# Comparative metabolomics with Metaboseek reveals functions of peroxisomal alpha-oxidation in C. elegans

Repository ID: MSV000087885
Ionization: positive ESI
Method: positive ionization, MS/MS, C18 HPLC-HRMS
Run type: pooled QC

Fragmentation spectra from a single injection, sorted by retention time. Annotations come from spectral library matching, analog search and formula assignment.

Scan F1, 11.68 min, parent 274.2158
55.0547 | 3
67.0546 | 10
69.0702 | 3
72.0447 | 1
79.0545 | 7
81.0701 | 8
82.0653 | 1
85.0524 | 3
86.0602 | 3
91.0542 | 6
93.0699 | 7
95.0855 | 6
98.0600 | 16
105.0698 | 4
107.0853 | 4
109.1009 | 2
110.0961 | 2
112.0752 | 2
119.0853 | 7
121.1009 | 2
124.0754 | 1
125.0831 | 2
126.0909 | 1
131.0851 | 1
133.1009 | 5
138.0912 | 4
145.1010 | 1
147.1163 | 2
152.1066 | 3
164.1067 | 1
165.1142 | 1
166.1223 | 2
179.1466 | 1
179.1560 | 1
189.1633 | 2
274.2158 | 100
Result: Composition C18H28NO+; not identified further. Confidence 0.91.
Peak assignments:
55.0547 C4H7+
67.0546 C5H7+
69.0702 C5H9+
72.0447 C3H6NO+
79.0545 C6H7+
81.0701 C6H9+
82.0653 C5H8N+
86.0602 C4H8NO+
91.0542 C7H7+
93.0699 C7H9+
95.0855 C7H11+
98.0600 C5H8NO+
105.0698 C8H9+
107.0853 C8H11+
109.1009 C8H13+
110.0961 C7H12N+
112.0752 C6H10NO+
119.0853 C9H11+
121.1009 C9H13+
124.0754 C7H10NO+
126.0909 C7H12NO+
131.0851 C10H11+
133.1009 C10H13+
138.0912 C8H12NO+
145.1010 C11H13+
147.1163 C11H15+
152.1066 C9H14NO+
164.1067 C10H14NO+
166.1223 C10H16NO+
189.1633 C14H21+ (C4H7NO lost)
274.2158 C18H28NO+ (precursor)

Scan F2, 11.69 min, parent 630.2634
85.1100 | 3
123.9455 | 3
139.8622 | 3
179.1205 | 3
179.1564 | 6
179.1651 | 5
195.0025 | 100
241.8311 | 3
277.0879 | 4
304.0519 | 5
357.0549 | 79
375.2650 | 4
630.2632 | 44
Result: Unassigned.

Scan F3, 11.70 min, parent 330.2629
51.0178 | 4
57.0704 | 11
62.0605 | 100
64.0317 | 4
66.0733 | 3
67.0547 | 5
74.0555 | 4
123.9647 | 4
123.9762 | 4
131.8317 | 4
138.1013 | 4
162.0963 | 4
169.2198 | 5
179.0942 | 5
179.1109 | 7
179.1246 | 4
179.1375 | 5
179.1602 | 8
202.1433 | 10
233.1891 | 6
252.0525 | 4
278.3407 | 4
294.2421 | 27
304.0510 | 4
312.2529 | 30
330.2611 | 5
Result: Ion C18H36NO4+, likely [M+H]+ of C18H35NO4; structure open. Confidence 0.90.
Peak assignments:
57.0704 C4H9+
62.0605 C2H8NO+
67.0547 C5H7+
202.1433 C10H20NO3+
233.1891 C16H25O+ (C2H11NO3 lost)
294.2421 C18H32NO2+ (2 H2O lost)
312.2529 C18H34NO3+ (H2O lost)
330.2611 C18H36NO4+ (precursor)
Candidates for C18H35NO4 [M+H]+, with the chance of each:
O=C(O)CCCCCCCCCCCCCCC(=O)NCCO (in silico): 0.14
none of these: 0.86

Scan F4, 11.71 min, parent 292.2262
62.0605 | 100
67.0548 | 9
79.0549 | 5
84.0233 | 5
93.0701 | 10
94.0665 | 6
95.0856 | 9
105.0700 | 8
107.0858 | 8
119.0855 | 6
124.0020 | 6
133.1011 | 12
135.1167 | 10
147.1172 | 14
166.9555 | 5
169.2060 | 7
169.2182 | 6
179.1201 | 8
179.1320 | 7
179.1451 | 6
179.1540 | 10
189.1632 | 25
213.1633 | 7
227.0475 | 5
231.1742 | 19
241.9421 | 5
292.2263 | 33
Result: NAE 16:4, C18H29NO2, [M+H]+; N-acylethanolamine by its class-specific fragments.
Peak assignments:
62.0605 C2H8NO+
67.0548 C5H7+
79.0549 C6H7+
93.0701 C7H9+
95.0856 C7H11+
105.0700 C8H9+
107.0858 C8H11+
119.0855 C9H11+
133.1011 C10H13+
135.1167 C10H15+
147.1172 C11H15+
189.1632 C14H21+
213.1633 C16H21+ (C2H9NO2 lost)
231.1742 C16H23O+ (C2H7NO lost)
292.2263 C18H30NO2+ (precursor)

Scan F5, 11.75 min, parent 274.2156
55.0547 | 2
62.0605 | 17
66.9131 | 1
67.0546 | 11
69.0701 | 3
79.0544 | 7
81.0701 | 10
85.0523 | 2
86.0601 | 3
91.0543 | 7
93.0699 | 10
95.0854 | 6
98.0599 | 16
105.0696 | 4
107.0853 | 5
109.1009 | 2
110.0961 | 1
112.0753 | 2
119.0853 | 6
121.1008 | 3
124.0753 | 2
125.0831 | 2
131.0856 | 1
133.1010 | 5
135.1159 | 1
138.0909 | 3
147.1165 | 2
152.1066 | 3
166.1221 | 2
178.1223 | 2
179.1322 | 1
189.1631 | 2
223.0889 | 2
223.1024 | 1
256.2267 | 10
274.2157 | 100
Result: Composition C18H28NO+; not identified further. Confidence 0.91.
Peak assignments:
55.0547 C4H7+
62.0605 C2H8NO+
67.0546 C5H7+
69.0701 C5H9+
79.0544 C6H7+
81.0701 C6H9+
86.0601 C4H8NO+
91.0543 C7H7+
93.0699 C7H9+
95.0854 C7H11+
98.0599 C5H8NO+
105.0696 C8H9+
107.0853 C8H11+
109.1009 C8H13+
110.0961 C7H12N+
112.0753 C6H10NO+
119.0853 C9H11+
121.1008 C9H13+
124.0753 C7H10NO+
131.0856 C10H11+
133.1010 C10H13+
135.1159 C10H15+
138.0909 C8H12NO+
147.1165 C11H15+
152.1066 C9H14NO+
166.1221 C10H16NO+
178.1223 C11H16NO+ (C7H12 lost)
189.1631 C14H21+ (C4H7NO lost)
274.2157 C18H28NO+ (precursor)

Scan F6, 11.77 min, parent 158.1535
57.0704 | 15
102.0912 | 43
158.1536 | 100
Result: Ion C9H20NO+, likely [M+H]+ of C9H19NO; structure open. Confidence 0.98.
Peak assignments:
57.0704 C4H9+
102.0912 C5H12NO+ (C4H8 lost)
158.1536 C9H20NO+ (precursor)

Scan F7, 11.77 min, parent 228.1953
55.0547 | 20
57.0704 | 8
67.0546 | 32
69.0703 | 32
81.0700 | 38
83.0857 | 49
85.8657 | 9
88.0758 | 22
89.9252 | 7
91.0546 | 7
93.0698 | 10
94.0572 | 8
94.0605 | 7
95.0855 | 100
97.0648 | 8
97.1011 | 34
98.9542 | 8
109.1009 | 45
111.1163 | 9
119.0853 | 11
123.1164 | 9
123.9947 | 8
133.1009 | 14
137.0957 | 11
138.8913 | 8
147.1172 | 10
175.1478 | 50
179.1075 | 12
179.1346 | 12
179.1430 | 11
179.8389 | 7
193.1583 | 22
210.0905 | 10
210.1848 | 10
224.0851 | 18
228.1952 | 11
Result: Composition C13H26NO2+; not identified further. Confidence 1.00.
Peak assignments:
55.0547 C4H7+
57.0704 C4H9+
67.0546 C5H7+
69.0703 C5H9+
81.0700 C6H9+
83.0857 C6H11+
88.0758 C4H10NO+
91.0546 C7H7+
93.0698 C7H9+
95.0855 C7H11+
97.0648 C6H9O+
97.1011 C7H13+
109.1009 C8H13+
111.1163 C8H15+
119.0853 C9H11+
123.1164 C9H15+
133.1009 C10H13+ (C3H13NO2 lost)
147.1172 C11H15+ (C2H11NO2 lost)
175.1478 C13H19+ (2 H2O + NH3 lost)
179.1430 C12H19O+ (CH7NO lost)
193.1583 C13H21O+ (H2O + NH3 lost)
210.1848 C13H24NO+ (H2O lost)
228.1952 C13H26NO2+ (precursor)

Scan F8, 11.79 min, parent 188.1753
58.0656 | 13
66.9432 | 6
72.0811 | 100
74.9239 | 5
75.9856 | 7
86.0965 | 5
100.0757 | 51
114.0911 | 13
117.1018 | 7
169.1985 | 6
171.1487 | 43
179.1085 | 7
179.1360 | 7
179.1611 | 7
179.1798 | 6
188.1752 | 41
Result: Tentative: N1-Acetylspermidine (C9H21N3O, [M+H]+), CC(=O)NCCCNCCCCN, or a close isomer. Compound class: Carboximidic acids and derivatives.
Peak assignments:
58.0656 C3H8N+
72.0811 C4H10N+
86.0965 C5H12N+
100.0757 C5H10NO+ (C4H12N2 lost)
114.0911 C6H12NO+ (C3H10N2 lost)
117.1018 C5H13N2O+ (C4H9N lost)
171.1487 C9H19N2O+ (NH3 lost)
188.1752 C9H22N3O+ (precursor)

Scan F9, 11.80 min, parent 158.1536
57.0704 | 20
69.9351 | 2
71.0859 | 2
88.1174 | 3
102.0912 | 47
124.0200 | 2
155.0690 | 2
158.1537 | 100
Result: Ion C9H20NO+, likely [M+H]+ of C9H19NO; structure open. Confidence 0.95.
Peak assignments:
57.0704 C4H9+
71.0859 C5H11+ (C4H9NO lost)
102.0912 C5H12NO+ (C4H8 lost)
158.1537 C9H20NO+ (precursor)

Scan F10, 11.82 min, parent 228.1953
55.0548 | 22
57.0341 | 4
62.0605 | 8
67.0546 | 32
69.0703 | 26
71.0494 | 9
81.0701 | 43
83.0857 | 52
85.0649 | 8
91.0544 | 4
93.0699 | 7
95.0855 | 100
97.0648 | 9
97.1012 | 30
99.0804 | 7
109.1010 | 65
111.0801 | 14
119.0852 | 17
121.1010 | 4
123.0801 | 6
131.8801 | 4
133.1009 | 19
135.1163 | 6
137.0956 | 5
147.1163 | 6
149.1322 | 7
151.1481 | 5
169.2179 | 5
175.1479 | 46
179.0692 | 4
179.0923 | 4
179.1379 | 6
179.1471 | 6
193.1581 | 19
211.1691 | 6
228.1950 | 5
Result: Composition C13H26NO2+; not identified further. Likely class: Fatty Acyls. Confidence 1.00.
Peak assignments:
55.0548 C4H7+
57.0341 C3H5O+
62.0605 C2H8NO+
67.0546 C5H7+
69.0703 C5H9+
71.0494 C4H7O+
81.0701 C6H9+
83.0857 C6H11+
85.0649 C5H9O+
91.0544 C7H7+
93.0699 C7H9+
95.0855 C7H11+
97.0648 C6H9O+
97.1012 C7H13+
99.0804 C6H11O+
109.1010 C8H13+
111.0801 C7H11O+
119.0852 C9H11+
121.1010 C9H13+
123.0801 C8H11O+
133.1009 C10H13+ (C3H13NO2 lost)
135.1163 C10H15+ (C3H11NO2 lost)
147.1163 C11H15+ (C2H11NO2 lost)
149.1322 C11H17+ (C2H9NO2 lost)
151.1481 C11H19+ (C2H7NO2 lost)
175.1479 C13H19+ (2 H2O + NH3 lost)
193.1581 C13H21O+ (H2O + NH3 lost)
211.1691 C13H23O2+ (NH3 lost)
228.1950 C13H26NO2+ (precursor)

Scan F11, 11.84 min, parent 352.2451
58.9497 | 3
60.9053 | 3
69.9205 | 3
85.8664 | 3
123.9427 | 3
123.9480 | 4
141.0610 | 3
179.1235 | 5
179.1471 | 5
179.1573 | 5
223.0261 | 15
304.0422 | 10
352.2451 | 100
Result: No annotation.

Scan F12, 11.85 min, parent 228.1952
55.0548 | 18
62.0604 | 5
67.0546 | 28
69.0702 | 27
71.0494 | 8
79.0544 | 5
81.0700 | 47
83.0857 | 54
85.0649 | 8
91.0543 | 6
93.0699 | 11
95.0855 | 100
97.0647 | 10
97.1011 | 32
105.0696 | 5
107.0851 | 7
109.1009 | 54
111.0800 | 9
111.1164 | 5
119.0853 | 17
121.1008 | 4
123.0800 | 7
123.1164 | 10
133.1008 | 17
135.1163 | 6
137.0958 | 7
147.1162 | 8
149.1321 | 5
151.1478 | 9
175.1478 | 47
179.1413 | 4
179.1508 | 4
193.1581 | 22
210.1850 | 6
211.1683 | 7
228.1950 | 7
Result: Composition C13H26NO2+; not identified further. Likely class: Fatty Acyls. Confidence 1.00.
Peak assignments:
55.0548 C4H7+
62.0604 C2H8NO+
67.0546 C5H7+
69.0702 C5H9+
71.0494 C4H7O+
79.0544 C6H7+
81.0700 C6H9+
83.0857 C6H11+
85.0649 C5H9O+
91.0543 C7H7+
93.0699 C7H9+
95.0855 C7H11+
97.0647 C6H9O+
97.1011 C7H13+
105.0696 C8H9+
107.0851 C8H11+
109.1009 C8H13+
111.0800 C7H11O+
111.1164 C8H15+
119.0853 C9H11+
121.1008 C9H13+
123.0800 C8H11O+
123.1164 C9H15+
133.1008 C10H13+ (C3H13NO2 lost)
135.1163 C10H15+ (C3H11NO2 lost)
147.1162 C11H15+ (C2H11NO2 lost)
149.1321 C11H17+ (C2H9NO2 lost)
151.1478 C11H19+ (C2H7NO2 lost)
175.1478 C13H19+ (2 H2O + NH3 lost)
193.1581 C13H21O+ (H2O + NH3 lost)
210.1850 C13H24NO+ (H2O lost)
211.1683 C13H23O2+ (NH3 lost)
228.1950 C13H26NO2+ (precursor)

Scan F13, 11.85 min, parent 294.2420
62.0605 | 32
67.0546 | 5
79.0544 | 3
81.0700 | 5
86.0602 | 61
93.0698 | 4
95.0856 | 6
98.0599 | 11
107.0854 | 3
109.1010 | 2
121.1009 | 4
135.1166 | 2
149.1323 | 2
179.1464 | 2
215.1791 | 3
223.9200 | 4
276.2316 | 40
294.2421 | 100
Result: [M+H]+ of NAE 16:3, C18H31NO2 (rule-based lipid annotation).
Peak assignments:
62.0605 C2H8NO+
67.0546 C5H7+
79.0544 C6H7+
81.0700 C6H9+
86.0602 C4H8NO+
93.0698 C7H9+
95.0856 C7H11+
98.0599 C5H8NO+
107.0854 C8H11+
121.1009 C9H13+
135.1166 C10H15+
215.1791 C16H23+ (C2H9NO2 lost)
276.2316 C18H30NO+ (H2O lost)
294.2421 C18H32NO2+ (precursor)

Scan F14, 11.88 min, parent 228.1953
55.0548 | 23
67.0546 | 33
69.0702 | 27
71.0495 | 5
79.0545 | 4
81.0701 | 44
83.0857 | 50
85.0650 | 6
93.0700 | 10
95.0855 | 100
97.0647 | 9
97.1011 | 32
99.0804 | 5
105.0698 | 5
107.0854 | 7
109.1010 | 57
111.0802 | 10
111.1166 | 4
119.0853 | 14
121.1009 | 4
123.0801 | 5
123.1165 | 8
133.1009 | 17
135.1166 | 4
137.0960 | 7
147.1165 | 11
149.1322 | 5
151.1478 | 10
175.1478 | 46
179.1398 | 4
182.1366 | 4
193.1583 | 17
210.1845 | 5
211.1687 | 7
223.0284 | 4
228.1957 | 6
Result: Composition C13H26NO2+; not identified further. Likely class: Fatty Acyls. Confidence 1.00.
Peak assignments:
55.0548 C4H7+
67.0546 C5H7+
69.0702 C5H9+
71.0495 C4H7O+
81.0701 C6H9+
83.0857 C6H11+
85.0650 C5H9O+
93.0700 C7H9+
95.0855 C7H11+
97.0647 C6H9O+
97.1011 C7H13+
99.0804 C6H11O+
105.0698 C8H9+
107.0854 C8H11+
109.1010 C8H13+
111.0802 C7H11O+
111.1166 C8H15+
119.0853 C9H11+
121.1009 C9H13+
123.0801 C8H11O+
123.1165 C9H15+
133.1009 C10H13+ (C3H13NO2 lost)
147.1165 C11H15+ (C2H11NO2 lost)
149.1322 C11H17+ (C2H9NO2 lost)
151.1478 C11H19+ (C2H7NO2 lost)
175.1478 C13H19+ (2 H2O + NH3 lost)
193.1583 C13H21O+ (H2O + NH3 lost)
210.1845 C13H24NO+ (H2O lost)
211.1687 C13H23O2+ (NH3 lost)
228.1957 C13H26NO2+ (precursor)

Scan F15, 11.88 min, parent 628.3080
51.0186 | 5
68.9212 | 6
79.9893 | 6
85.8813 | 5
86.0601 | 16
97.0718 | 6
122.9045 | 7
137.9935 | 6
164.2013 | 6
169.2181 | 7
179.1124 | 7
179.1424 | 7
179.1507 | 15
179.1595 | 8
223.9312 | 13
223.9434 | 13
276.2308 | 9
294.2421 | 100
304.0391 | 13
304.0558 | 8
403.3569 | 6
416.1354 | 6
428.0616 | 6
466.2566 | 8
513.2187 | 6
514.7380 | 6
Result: No annotation.

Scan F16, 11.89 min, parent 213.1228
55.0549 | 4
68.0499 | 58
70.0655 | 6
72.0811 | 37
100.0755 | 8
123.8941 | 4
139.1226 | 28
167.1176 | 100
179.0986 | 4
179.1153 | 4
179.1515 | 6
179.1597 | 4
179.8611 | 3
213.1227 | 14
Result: Ion C10H17N2O3+, likely [M+H]+ of C10H16N2O3; structure open. Likely class: Carboxylic acids and derivatives. Confidence 0.97.
Peak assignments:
55.0549 C4H7+
68.0499 C4H6N+
70.0655 C4H8N+
72.0811 C4H10N+
100.0755 C5H10NO+
139.1226 C8H15N2+ (C2H2O3 lost)
167.1176 C9H15N2O+ (CH2O2 lost)
213.1227 C10H17N2O3+ (precursor)
Candidates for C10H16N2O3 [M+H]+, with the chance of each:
CC(C)C(NC(=O)C1CCC=N1)C(=O)O (in silico): 0.14
none of these: 0.86

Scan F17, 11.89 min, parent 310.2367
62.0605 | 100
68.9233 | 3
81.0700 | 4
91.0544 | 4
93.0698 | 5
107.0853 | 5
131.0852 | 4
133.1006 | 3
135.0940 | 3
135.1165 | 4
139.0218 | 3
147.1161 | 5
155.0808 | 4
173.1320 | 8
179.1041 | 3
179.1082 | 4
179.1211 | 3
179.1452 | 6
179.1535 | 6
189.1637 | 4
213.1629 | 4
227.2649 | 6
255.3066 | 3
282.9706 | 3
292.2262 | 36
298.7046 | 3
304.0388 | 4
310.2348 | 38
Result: Composition C18H32NO3+; not identified further. Confidence 0.99.
Peak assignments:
62.0605 C2H8NO+
81.0700 C6H9+
93.0698 C7H9+
107.0853 C8H11+
147.1161 C11H15+
292.2262 C18H30NO2+ (H2O lost)
310.2348 C18H32NO3+ (precursor)

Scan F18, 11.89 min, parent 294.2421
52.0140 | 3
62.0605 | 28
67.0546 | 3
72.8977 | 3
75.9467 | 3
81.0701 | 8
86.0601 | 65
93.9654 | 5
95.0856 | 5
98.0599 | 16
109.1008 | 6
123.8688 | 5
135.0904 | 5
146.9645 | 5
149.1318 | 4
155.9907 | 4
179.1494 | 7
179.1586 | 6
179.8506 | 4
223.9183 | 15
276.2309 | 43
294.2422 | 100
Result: NAE 16:3, C18H31NO2, [M+H]+; N-acylethanolamine by its class-specific fragments. May be an in-source fragment of F15.
Peak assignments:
62.0605 C2H8NO+
67.0546 C5H7+
81.0701 C6H9+
86.0601 C4H8NO+
95.0856 C7H11+
98.0599 C5H8NO+
109.1008 C8H13+
149.1318 C11H17+
276.2309 C18H30NO+ (H2O lost)
294.2422 C18H32NO2+ (precursor)
